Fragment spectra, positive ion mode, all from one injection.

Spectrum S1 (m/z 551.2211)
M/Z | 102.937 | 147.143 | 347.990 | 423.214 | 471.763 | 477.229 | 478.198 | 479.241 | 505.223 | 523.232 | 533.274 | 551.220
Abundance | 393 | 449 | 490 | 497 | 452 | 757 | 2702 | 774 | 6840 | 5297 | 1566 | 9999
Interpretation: Unknown. Observed at 6.5 min.

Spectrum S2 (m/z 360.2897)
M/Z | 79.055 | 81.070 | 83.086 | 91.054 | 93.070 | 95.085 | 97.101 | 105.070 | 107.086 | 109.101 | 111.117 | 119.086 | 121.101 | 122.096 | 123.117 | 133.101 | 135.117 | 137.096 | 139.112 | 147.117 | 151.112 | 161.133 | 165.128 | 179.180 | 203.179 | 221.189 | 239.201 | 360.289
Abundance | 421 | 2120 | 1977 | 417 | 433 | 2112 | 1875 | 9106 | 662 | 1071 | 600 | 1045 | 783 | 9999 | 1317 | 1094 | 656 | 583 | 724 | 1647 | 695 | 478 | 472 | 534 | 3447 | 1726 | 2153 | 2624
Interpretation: Composition C23H38NO2+; not identified further. (p = 0.99). Observed at 6.6 min.
Assigned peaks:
79.055 C6H7+
81.070 C6H9+
83.086 C6H11+
91.054 C7H7+
93.070 C7H9+
95.085 C7H11+
97.101 C7H13+
105.070 C8H9+
107.086 C8H11+
109.101 C8H13+
111.117 C8H15+
119.086 C9H11+
121.101 C9H13+
122.096 C8H12N+
123.117 C9H15+
133.101 C10H13+
135.117 C10H15+
137.096 C9H13O+
139.112 C9H15O+
147.117 C11H15+
151.112 C10H15O+
161.133 C12H17+
165.128 C11H17O+
179.180 C13H23+
203.179 C15H23+
221.189 C15H25O+
239.201 C15H27O2+
360.289 precursor

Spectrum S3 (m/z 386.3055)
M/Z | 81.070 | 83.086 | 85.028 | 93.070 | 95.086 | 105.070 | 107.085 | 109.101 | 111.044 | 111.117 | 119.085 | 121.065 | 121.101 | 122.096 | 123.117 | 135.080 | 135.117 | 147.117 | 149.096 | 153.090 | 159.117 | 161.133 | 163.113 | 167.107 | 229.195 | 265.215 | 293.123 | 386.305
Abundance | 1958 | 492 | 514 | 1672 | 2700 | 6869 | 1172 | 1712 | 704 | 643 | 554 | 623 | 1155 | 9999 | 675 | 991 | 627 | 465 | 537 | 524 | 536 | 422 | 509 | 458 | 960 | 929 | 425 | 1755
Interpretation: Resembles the [M+H]+ spectrum of FA 18:2 amide of phenethylamine (m/z 384.3261); the precursor differs by +O -CH2. Formula C25H39NO2, [M+H]+. The formula is firmer than the structure. Observed at 6.8 min.
Assigned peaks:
81.070 C6H9+
83.086 C6H11+
93.070 C7H9+
95.086 C7H11+
105.070 C8H9+
107.085 C8H11+
109.101 C8H13+
111.117 C8H15+
119.085 C9H11+
121.065 C8H9O+
121.101 C9H13+
122.096 C8H12N+
123.117 C9H15+
135.080 C9H11O+
135.117 C10H15+
147.117 C11H15+
149.096 C10H13O+
161.133 C12H17+
386.305 precursor

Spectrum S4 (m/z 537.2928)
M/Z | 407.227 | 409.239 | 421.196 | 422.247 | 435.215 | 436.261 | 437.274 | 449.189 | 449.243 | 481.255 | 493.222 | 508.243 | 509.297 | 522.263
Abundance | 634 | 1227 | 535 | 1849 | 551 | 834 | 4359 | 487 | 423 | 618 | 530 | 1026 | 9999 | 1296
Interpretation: No annotation. Observed at 6.9 min.

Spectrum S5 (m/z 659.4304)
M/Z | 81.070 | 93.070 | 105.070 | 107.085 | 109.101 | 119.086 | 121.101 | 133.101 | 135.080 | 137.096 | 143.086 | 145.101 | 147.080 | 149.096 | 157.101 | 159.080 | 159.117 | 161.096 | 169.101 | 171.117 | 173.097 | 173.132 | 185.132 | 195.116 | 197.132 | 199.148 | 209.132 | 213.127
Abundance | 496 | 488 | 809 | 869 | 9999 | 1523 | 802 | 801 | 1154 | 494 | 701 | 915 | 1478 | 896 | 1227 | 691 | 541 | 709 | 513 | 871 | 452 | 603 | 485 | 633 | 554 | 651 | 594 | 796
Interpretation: C42H58O6, seen as [M+H]+. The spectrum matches Fucoxanthin, CC(=O)OC1CC(C)(C)C(=C=CC(C)=CC=CC(C)=CC=CC=C(C)C=CC=C(C)C(=O)CC23OC2(C)CC(O)CC3(C)C)C(C)(O)C1 (MSI level 2). Belongs to Prenol lipids. Observed at 6.9 min.
Assigned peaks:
81.070 C6H9+
93.070 C7H9+
105.070 C8H9+
107.085 C8H11+
109.101 C8H13+
119.086 C9H11+
121.101 C9H13+
133.101 C10H13+
135.080 C9H11O+
137.096 C9H13O+
143.086 C11H11+
145.101 C11H13+
147.080 C10H11O+
149.096 C10H13O+
157.101 C12H13+
159.080 C11H11O+
159.117 C12H15+
161.096 C11H13O+
169.101 C13H13+
171.117 C13H15+
173.097 C12H13O+
173.132 C13H17+
185.132 C14H17+
195.116 C15H15+
197.132 C15H17+
199.148 C15H19+
209.132 C16H17+
213.127 C15H17O+

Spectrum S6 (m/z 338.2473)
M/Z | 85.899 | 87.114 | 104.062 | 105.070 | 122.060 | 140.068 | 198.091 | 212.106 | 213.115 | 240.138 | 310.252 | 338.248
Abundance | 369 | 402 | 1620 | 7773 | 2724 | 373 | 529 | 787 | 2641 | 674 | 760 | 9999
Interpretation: Composition C23H32NO+; not identified further. (p = 0.99). Observed at 7.0 min.
Assigned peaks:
104.062 C8H8+•
105.070 C8H9+
122.060 C7H8NO+
198.091 C13H12NO+
212.106 C14H14NO+
213.115 C14H15NO+•
240.138 C16H18NO+ loss of C7H14
338.248 precursor

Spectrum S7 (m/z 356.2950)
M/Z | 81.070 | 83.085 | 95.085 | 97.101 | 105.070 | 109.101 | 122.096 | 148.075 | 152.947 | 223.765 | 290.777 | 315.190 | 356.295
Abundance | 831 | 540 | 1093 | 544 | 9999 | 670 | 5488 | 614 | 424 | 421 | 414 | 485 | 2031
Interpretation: Likely formula C24H37NO ([M+H]+, ion C24H38NO+). Class: Fatty Acyls. (p = 0.97). Observed at 7.0 min.
Assigned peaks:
81.070 C6H9+
83.085 C6H11+
95.085 C7H11+
97.101 C7H13+
105.070 C8H9+
109.101 C8H13+
122.096 C8H12N+
148.075 C9H10NO+
356.295 precursor

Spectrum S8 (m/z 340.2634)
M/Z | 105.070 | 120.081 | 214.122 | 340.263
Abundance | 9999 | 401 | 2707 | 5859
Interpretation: Likely formula C23H33NO ([M+H]+, ion C23H34NO+). (p = 0.93). Observed at 7.5 min.
Assigned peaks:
105.070 C8H9+
120.081 C8H10N+
214.122 C14H16NO+
340.263 precursor

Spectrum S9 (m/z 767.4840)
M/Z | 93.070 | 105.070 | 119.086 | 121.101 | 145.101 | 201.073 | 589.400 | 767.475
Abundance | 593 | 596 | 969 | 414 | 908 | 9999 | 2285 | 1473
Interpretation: Likely formula C47H68O7 ([M+Na]+, ion C47H68NaO7+). Class: Prenol lipids. (p = 0.90). Observed at 7.5 min.
Assigned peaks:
93.070 C7H9+
105.070 C8H9+
119.086 C9H11+
121.101 C9H13+
145.101 C11H13+
201.073 C7H14NaO5+
589.400 C40H54NaO2+

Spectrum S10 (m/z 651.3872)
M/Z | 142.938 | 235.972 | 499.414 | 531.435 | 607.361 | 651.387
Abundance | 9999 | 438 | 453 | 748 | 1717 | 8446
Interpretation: No confident match or formula. Observed at 7.6 min.

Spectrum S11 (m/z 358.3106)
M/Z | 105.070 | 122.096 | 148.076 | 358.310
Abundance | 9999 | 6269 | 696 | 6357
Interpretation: Likely formula C24H39NO ([M+H]+, ion C24H40NO+). (p = 0.96). Observed at 7.7 min.
Assigned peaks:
105.070 C8H9+
122.096 C8H12N+
148.076 C9H10NO+
358.310 precursor

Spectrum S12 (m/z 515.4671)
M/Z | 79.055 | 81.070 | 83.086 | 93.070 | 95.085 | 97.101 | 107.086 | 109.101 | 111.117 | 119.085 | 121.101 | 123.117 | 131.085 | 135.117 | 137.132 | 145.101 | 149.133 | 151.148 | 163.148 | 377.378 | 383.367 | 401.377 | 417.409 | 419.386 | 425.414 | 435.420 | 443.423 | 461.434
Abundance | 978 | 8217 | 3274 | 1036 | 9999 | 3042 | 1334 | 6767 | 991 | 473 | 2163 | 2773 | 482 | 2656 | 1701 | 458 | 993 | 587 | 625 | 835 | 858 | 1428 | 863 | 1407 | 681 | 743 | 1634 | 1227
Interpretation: Likely formula C31H62O5 ([M+H]+, ion C31H63O5+). (p = 0.97). Observed at 7.9 min.
Ranked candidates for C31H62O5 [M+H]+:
2-[2,2,3,3-tetrakis(2-hydroxyethyl)cyclohenicosyl]ethanol, OCCC1CCCCCCCCCCCCCCCCCCC(CCO)(CCO)C1(CCO)CCO: 7%
[2,2,3,3-tetrakis(hydroxymethyl)cyclohexacosyl]methanol, OCC1CCCCCCCCCCCCCCCCCCCCCCCC(CO)(CO)C1(CO)CO: 6%
something else: 87%
Assigned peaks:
79.055 C6H7+
81.070 C6H9+
83.086 C6H11+
93.070 C7H9+
95.085 C7H11+
97.101 C7H13+
107.086 C8H11+
109.101 C8H13+
111.117 C8H15+
119.085 C9H11+
121.101 C9H13+
123.117 C9H15+
131.085 C10H11+
135.117 C10H15+
137.132 C10H17+
145.101 C11H13+
149.133 C11H17+
151.148 C11H19+
163.148 C12H19+
383.367 C28H47+
401.377 C28H49O+
417.409 C29H53O+ loss of C2H10O4
425.414 C31H53+ loss of H10O5
435.420 C29H55O2+ loss of C2H8O3
443.423 C31H55O+ loss of H8O4
461.434 C31H57O2+ loss of 3 H2O

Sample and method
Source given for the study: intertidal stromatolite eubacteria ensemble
Mass spectrometer: Q Exactive
Preparation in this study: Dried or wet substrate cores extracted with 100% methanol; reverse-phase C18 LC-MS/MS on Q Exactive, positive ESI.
Core depth: bottom
Setting: Middle of pool
Method: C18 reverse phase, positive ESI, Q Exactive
Material: stromatolite substrate core
Extract: methanol (100%)
Time: day 2
Project: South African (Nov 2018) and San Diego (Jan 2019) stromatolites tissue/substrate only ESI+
